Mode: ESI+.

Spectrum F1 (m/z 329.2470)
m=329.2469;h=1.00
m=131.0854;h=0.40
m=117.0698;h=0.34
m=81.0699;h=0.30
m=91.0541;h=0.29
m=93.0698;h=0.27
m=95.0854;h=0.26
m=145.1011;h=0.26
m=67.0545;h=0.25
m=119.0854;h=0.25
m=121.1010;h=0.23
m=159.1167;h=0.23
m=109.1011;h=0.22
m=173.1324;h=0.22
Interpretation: Composition C22H33O2+; not identified further. Retention 274 s.

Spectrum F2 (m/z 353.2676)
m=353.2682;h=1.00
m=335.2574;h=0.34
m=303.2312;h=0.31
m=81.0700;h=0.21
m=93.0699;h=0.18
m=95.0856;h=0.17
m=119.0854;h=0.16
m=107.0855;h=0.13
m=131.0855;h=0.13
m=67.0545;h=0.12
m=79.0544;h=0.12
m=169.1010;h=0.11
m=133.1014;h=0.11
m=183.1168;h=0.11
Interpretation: Ion C21H37O4+, likely [M+H]+ of C21H36O4; structure open. Retention 261 s.

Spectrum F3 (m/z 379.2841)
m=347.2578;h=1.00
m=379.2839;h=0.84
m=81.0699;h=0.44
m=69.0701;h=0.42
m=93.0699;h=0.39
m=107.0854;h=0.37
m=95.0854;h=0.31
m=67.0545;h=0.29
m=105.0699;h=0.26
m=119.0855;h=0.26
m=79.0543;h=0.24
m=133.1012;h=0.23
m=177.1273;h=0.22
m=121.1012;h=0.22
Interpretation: Composition C23H39O4+; not identified further. Retention 285 s.

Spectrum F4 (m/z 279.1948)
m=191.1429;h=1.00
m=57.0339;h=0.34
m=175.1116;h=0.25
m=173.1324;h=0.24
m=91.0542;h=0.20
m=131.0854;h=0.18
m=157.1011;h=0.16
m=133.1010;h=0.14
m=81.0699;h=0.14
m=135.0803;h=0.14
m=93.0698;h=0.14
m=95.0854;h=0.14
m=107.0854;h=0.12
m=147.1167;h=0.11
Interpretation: Composition C17H27O3+; not identified further. Retention 268 s.

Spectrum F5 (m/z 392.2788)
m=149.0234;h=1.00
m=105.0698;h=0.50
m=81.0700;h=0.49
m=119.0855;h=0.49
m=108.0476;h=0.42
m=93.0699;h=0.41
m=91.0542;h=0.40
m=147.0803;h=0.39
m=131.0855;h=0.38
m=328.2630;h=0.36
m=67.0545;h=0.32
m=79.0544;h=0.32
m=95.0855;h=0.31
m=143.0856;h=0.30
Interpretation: Composition C23H38NO4+; not identified further. Retention 265 s.

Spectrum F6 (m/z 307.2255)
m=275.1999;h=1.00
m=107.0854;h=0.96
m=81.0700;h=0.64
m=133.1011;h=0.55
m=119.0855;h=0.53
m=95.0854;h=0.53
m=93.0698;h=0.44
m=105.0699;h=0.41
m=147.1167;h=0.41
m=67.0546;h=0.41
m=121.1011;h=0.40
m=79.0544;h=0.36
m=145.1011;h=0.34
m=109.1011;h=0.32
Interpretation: Composition C19H31O3+; not identified further. Retention 264 s.
Ranked candidates for C19H30O3 [M+H]+: CCC=CCC1C(=O)C=CC1CCCCCCCC(=O)OC, p=0.10; none of these, p=0.90

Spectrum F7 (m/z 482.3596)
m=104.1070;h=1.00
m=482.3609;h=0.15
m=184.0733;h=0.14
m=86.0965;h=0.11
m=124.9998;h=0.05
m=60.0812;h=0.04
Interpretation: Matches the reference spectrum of LPC O-16:0: C24H52NO6P, ion [M+H]+. Class: ether lysophosphatidylcholine. Retention 256 s.

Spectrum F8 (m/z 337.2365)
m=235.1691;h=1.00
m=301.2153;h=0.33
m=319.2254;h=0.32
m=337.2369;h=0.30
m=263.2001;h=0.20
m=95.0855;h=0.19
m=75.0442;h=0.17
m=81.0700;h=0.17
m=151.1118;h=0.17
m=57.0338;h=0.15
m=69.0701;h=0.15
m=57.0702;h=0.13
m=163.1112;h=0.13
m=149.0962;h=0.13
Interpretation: Composition C20H33O4+; not identified further. Retention 286 s.

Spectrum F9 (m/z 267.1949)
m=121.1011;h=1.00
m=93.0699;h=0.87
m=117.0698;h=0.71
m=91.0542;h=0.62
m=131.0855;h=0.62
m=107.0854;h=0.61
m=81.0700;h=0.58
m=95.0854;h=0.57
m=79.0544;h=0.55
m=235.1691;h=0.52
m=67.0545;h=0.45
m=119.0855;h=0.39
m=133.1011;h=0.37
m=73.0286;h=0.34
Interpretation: Composition C16H27O3+; not identified further. Retention 262 s.

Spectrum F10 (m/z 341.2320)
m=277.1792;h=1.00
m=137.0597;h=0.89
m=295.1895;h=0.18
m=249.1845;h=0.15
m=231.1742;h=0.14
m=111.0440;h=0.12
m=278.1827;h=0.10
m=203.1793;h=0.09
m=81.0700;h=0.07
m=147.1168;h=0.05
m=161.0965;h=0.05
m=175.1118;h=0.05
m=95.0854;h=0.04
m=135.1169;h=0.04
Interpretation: Ion C19H33O5+, likely [M+H]+ of C19H32O5; structure open. Retention 283 s.
Ranked candidates for C19H32O5 [M+H]+: COC(=O)CCCCCCCCCCC1(OC)OC(=O)C(C)=C1C, p=0.26; CCOC(=O)CCCCCCCCCCC1(O)OC(=O)C(C)=C1C (in silico), p=0.03; none of these, p=0.71

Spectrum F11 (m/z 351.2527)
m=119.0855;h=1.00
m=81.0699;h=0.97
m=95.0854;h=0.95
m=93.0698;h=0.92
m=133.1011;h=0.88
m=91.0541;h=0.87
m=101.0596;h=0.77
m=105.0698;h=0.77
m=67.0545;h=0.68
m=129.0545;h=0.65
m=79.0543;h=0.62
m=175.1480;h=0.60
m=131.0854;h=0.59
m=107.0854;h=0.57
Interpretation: Ion C21H35O4+, likely [M+H]+ of C21H34O4; structure open. Retention 266 s.

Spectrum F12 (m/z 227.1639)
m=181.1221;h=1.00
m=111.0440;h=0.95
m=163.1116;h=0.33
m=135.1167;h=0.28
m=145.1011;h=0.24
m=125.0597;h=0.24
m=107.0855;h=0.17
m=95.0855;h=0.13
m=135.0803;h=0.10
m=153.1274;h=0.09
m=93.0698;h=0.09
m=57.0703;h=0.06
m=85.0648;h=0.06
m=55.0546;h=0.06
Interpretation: Composition C13H23O3+; not identified further. Retention 256 s.

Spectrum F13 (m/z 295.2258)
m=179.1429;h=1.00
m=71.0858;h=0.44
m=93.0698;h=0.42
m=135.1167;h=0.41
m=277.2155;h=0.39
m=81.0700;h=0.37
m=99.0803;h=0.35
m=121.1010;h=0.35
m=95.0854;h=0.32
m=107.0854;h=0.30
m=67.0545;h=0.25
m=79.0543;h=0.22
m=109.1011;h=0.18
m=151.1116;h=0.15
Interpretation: FA 18:3;O, C18H30O3, [M+H]+ (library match). Belongs to fatty acid. Retention 268 s.

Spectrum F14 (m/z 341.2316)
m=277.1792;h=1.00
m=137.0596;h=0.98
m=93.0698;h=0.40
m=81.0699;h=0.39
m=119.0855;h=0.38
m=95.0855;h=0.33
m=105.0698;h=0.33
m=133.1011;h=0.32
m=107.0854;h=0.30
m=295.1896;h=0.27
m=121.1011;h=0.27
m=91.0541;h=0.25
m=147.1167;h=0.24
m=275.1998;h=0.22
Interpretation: Ion C19H33O5+, likely [M+H]+ of C19H32O5; structure open. Retention 261 s.

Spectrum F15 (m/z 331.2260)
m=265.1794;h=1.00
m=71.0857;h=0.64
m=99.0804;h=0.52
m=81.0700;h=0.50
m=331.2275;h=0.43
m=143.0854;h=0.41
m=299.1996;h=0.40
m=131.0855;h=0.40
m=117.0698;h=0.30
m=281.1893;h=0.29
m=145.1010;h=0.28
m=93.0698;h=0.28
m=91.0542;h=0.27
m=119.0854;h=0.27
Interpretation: Composition C21H31O3+; not identified further. Retention 259 s.

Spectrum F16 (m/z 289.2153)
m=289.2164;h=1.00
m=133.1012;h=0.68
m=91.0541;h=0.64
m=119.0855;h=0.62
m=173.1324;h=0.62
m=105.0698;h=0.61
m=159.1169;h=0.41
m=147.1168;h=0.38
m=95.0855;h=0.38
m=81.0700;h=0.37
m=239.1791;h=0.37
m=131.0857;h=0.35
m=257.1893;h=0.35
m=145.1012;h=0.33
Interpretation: Composition C19H29O2+; not identified further. Retention 276 s.

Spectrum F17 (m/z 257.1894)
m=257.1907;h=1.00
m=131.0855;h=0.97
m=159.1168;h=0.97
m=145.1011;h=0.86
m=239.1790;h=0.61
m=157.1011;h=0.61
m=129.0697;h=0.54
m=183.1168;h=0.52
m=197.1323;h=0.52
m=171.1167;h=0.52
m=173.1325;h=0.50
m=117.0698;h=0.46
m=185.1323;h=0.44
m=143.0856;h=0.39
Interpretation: Composition C18H25O+; not identified further. Retention 262 s.

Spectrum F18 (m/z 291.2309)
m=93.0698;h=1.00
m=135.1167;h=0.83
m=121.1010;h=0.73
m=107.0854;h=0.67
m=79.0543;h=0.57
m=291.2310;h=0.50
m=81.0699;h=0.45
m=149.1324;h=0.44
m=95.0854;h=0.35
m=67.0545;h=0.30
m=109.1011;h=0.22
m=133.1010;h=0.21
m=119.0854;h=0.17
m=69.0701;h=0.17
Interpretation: Composition C19H31O2+; not identified further. Likely class: Fatty Acyls. Retention 287 s.

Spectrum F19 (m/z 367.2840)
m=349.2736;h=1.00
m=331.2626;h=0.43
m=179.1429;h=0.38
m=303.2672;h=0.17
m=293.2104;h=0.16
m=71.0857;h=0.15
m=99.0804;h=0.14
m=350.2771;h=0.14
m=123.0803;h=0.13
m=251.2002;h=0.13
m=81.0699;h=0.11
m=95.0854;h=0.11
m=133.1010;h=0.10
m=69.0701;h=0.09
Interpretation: Ion C22H39O4+, likely [M+H]+ of C22H38O4; structure open. Retention 264 s.

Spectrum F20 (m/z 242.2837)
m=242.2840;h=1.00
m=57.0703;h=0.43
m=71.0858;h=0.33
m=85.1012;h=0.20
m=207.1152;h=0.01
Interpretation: Composition C16H36N+; not identified further. Likely class: Organonitrogen compounds. Retention 266 s.

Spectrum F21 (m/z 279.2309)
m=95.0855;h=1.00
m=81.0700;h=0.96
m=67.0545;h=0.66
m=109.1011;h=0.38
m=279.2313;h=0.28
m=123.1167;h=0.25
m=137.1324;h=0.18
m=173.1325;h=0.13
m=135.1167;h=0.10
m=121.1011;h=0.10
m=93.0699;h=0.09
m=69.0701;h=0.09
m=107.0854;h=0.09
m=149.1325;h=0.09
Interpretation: Composition C18H31O2+; not identified further. Likely class: Fatty Acyls. Retention 262 s.

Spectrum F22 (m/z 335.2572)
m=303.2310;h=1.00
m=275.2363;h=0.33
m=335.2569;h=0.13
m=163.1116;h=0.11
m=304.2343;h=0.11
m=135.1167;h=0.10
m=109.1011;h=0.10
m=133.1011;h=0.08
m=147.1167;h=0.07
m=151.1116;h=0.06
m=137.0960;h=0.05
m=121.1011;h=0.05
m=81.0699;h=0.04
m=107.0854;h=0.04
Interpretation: Composition C21H35O3+; not identified further. Retention 263 s.

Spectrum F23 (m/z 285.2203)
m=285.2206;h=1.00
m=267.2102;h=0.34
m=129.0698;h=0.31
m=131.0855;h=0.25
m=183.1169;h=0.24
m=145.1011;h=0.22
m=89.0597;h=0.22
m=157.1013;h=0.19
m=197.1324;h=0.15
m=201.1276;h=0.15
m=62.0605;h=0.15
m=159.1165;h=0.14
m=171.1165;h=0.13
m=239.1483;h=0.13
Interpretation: Composition C20H29O+; not identified further. Retention 263 s.

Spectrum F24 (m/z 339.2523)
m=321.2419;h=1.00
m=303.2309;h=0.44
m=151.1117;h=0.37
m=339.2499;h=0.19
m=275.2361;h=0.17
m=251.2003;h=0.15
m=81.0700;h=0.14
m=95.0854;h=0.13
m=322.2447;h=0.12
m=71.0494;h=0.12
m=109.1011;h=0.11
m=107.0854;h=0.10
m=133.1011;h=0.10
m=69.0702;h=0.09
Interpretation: Ion C20H35O4+, likely [M+H]+ of C20H34O4; structure open. Retention 265 s.

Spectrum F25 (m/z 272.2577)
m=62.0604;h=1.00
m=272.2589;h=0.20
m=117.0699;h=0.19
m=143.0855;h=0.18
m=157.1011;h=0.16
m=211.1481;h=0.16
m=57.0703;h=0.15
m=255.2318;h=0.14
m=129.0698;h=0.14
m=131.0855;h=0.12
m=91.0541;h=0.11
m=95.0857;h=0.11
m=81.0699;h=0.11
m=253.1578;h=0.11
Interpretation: Lipid: NAE 14:0 (C16H33NO2, [M+H]+). The spectrum gives chain length, not branching or attachment site. Retention 271 s.

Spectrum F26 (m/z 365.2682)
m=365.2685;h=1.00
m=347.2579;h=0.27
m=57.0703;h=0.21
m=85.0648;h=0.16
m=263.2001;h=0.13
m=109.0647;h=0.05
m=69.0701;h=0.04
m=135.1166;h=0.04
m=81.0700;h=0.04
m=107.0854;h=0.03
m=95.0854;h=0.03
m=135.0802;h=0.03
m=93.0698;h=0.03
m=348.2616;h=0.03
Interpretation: Composition C22H37O4+; not identified further. Retention 267 s.

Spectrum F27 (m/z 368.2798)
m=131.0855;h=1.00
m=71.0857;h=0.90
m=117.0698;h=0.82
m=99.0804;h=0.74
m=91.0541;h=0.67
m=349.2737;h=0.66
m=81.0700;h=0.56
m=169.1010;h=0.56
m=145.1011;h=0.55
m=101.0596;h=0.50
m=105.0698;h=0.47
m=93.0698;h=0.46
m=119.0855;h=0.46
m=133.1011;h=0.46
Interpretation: Composition C21H38NO4+; not identified further. Retention 275 s.

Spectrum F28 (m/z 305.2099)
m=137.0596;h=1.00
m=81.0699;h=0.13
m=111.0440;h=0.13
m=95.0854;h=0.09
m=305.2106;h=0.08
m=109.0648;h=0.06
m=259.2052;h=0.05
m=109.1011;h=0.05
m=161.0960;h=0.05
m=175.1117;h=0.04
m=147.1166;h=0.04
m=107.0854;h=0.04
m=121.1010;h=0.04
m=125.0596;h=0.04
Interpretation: Composition C19H29O3+; not identified further. Retention 267 s.

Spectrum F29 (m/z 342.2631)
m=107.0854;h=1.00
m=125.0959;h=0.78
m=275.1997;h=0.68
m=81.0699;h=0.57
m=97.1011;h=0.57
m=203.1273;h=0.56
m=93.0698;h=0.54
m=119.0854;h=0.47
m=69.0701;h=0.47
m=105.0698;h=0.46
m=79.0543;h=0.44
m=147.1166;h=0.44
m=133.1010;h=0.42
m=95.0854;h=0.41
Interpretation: Composition C19H36NO4+; not identified further. Retention 258 s.

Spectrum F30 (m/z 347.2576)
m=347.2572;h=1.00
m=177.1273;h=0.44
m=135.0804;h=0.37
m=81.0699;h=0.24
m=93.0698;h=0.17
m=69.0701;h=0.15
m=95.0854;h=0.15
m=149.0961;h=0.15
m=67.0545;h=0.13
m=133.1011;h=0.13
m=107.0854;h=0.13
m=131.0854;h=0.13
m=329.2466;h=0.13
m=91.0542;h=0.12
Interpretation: Composition C22H35O3+; not identified further. Co-elutes with F26, which gives this ion as a fragment: possibly formed in the source. Retention 268 s.

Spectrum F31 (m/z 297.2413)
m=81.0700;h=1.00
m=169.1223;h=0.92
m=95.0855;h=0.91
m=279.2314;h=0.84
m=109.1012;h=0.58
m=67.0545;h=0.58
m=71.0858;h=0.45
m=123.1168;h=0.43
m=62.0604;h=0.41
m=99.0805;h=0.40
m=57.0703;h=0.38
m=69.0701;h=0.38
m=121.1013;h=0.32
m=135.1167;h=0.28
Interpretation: Composition C18H33O3+; not identified further. Retention 282 s.

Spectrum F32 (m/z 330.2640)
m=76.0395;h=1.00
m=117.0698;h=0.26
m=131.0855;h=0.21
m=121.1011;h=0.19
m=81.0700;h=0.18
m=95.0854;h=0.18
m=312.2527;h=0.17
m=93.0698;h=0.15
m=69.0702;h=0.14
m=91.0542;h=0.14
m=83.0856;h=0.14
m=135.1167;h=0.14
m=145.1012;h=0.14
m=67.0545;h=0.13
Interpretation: C18H35NO4, [M+H]+: 3-hydroxyhexadecanoyl glycine or an isomer (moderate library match). C(CCCCCCCCC)CCCC(O)CC(=O)NCC(=O)O The spectrum does not place double bonds or branches. Retention 270 s.

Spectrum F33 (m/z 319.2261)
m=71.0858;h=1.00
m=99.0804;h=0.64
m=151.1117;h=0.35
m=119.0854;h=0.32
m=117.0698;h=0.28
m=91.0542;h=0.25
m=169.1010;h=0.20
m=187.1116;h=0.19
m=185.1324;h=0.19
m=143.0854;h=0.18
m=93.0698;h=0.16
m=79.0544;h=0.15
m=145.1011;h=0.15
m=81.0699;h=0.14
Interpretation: Composition C20H31O3+; not identified further. Retention 272 s.

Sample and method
Source given for the study: environmental samples
Instrument: Q Exactive
Study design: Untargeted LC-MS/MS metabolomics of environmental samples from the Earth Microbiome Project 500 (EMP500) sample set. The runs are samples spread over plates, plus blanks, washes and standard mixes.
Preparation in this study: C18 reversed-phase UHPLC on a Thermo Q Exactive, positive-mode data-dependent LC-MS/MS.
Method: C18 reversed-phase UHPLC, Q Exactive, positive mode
Data set: EMP 500 Metabolomics
Keywords: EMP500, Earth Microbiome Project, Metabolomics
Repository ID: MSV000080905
